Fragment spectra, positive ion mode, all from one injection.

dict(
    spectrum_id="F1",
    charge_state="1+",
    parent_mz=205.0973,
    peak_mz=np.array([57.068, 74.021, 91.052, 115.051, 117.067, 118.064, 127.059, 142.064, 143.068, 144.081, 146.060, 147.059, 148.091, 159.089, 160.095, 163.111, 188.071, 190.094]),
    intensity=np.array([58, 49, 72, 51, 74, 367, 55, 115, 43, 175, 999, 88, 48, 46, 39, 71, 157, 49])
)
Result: C11H12N2O2, [M+H]+: Tryptophan or an isomer (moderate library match). c1ccc2c(CC(N)C(=O)O)c[nH]c2c1. (Organoheterocyclic compounds > Indoles and derivatives). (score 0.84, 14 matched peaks). Eluted at 122 s.
Peak formulas, by exact mass: 188.071 C11H10NO2+; 146.060 C9H8NO+; 144.081 C10H10N+; 142.064 C10H8N+; 118.064 C8H8N+; 117.067 C4H9N2O2+; 115.051 C4H7N2O2+

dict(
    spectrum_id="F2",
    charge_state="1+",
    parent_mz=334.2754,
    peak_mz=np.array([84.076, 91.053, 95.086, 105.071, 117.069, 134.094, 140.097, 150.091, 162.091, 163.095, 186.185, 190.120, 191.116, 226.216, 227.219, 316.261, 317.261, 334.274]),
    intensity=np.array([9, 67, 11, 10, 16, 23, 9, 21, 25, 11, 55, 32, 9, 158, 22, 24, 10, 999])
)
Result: Ion formula C21H36NO2+; adduct and structure open. Eluted at 127 s.
Peak formulas, by exact mass: 334.274 C21H36NO2+ precursor; 316.261 C21H34NO+; 226.216 C14H28NO+; 186.185 C11H24NO+; 162.091 C10H12NO+; 150.091 C9H12NO+; 117.069 C9H9+; 105.071 C8H9+; 95.086 C7H11+; 91.053 C7H7+

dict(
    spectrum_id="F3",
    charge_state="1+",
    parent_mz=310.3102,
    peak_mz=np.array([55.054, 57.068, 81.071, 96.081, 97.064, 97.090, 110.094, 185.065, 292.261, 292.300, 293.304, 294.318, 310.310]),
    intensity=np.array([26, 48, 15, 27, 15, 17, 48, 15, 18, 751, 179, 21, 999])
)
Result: Ion formula C20H40NO+; adduct and structure open. Eluted at 139 s.
Peak formulas, by exact mass: 310.310 C20H40NO+ precursor; 292.300 C20H38N+; 57.068 C4H9+

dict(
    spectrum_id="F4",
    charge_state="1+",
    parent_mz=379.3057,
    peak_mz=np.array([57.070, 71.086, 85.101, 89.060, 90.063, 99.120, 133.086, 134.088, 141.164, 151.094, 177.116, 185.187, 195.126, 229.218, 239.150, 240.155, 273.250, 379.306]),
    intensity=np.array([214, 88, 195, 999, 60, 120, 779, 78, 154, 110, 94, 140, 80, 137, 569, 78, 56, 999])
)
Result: Ion formula C20H43O6+; adduct and structure open. Likely class: Organooxygen compounds. Eluted at 143 s.
Peak formulas, by exact mass: 379.306 C20H43O6+ precursor; 239.150 C10H23O6+; 229.218 C14H29O2+; 185.187 C12H25O+; 141.164 C10H21+; 133.086 C6H13O3+; 89.060 C4H9O2+; 85.101 C6H13+; 71.086 C5H11+; 57.070 C4H9+

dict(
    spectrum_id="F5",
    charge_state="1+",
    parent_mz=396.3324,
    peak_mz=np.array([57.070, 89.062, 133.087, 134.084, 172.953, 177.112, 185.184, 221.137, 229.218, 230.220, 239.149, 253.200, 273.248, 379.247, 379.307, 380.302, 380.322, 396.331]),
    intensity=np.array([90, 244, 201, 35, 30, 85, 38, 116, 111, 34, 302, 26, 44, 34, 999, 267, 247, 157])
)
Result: Ion formula C20H46NO6+; adduct and structure open. Another ion of the same compound would help confirm this. Eluted at 143 s.
Peak formulas, by exact mass: 396.331 C20H46NO6+ precursor; 380.302 C19H42NO6+; 379.307 C20H43O6+; 239.149 C10H23O6+; 177.112 C8H17O4+; 57.070 C4H9+

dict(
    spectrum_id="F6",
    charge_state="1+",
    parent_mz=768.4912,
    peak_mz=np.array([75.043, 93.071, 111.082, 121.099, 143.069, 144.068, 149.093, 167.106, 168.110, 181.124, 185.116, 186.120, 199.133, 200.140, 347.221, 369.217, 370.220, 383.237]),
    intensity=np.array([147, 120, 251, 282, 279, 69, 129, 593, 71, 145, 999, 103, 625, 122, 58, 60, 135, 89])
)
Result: Formula C41H66O12, ion [M+NH4]+. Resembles Monactin (CCC1CC2CCC(O2)C(C)C(=O)OC(C)CC2CCC(O2)C(C)C(=O)OC(C)CC2CCC(O2)C(C)C(=O)OC(C)CC2CCC(O2)C(C)C(=O)O1) but not peak for peak; possibly an isomer. (Macrolides and analogues). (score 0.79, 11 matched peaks). Eluted at 186 s.
Peak formulas, by exact mass: 199.133 C11H19O3+; 185.116 C10H17O3+; 167.106 C10H15O2+; 143.069 C7H11O3+; 121.099 C9H13+; 93.071 C7H9+

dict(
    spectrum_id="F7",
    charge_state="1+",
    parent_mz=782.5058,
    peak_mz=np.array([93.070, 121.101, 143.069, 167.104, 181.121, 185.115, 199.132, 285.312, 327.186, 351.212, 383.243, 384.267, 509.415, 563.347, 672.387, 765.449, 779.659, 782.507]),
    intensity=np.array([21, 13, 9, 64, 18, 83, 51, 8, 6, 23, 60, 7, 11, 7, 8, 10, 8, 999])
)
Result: [M+NH4]+ of C42H68O12. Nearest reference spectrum Dinactin, O=C1OC(CC)CC2CCC(O2)C(C)C(=O)OC(C)CC2CCC(O2)C(C)C(=O)OC(CC)CC2CCC(O2)C(C)C(=O)OC(C)CC2CCC(O2)C1C; the fit is partial, so an isomer is as likely. (Phenylpropanoids and polyketides / Macrolides and analogues). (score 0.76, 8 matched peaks). Eluted at 190 s.
Peak formulas, by exact mass: 782.507 C42H72NO12+ precursor; 383.243 C21H35O6+; 199.132 C11H19O3+; 185.115 C10H17O3+; 181.121 C11H17O2+; 167.104 C10H15O2+; 143.069 C7H11O3+; 121.101 C9H13+; 93.070 C7H9+

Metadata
Species: Antarctic bacteria
Instrument: Agilent QTOF
Study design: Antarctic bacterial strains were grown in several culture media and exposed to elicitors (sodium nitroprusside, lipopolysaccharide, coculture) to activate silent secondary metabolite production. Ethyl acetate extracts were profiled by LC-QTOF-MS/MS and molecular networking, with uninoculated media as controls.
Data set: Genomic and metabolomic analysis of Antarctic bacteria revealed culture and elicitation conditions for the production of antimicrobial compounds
